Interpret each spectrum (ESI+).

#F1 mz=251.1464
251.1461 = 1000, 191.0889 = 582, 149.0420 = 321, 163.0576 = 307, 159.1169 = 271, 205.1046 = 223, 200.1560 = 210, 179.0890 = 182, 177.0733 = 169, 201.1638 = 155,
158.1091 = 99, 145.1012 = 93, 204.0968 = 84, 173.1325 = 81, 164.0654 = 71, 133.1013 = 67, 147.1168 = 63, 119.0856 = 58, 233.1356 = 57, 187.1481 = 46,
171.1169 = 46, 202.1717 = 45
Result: Peaks explained: 191.0889 C12H15S+, 163.0576 C10H11S+, 159.1169 C12H15+, 149.0420 C9H9S+. Composition C15H23OS+; not identified further. Observed at 577 s.

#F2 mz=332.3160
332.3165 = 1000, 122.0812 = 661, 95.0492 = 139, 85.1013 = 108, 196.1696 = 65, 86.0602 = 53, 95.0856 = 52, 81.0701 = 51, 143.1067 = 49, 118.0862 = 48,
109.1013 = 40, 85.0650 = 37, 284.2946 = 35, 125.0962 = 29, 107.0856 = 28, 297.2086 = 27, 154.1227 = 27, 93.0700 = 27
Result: Peaks explained: 122.0812 C4H12NO3+, 95.0492 C6H7O+, 86.0602 C4H8NO+, 85.1013 C6H13+. Ion formula probably C19H42NO3+. Observed at 578 s.

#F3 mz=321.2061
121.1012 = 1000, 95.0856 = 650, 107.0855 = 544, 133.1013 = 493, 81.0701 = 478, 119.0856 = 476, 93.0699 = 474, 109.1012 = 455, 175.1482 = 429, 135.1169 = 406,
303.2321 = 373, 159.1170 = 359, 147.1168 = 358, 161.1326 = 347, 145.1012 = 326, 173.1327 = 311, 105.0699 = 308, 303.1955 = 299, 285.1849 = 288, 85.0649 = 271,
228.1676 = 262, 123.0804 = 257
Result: Likely formula C19H28O4 ([M+H]+, ion C19H29O4+). Observed at 579 s.

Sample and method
Source given for the study: environmental samples
Acquired on: Q Exactive
Study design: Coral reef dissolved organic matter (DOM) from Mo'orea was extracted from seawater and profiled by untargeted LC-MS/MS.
Material: seawater DOM (PPL extract)
Method: Q Exactive LC-MS/MS, PPL extract
Setting: coral reef, Mo'orea
Study: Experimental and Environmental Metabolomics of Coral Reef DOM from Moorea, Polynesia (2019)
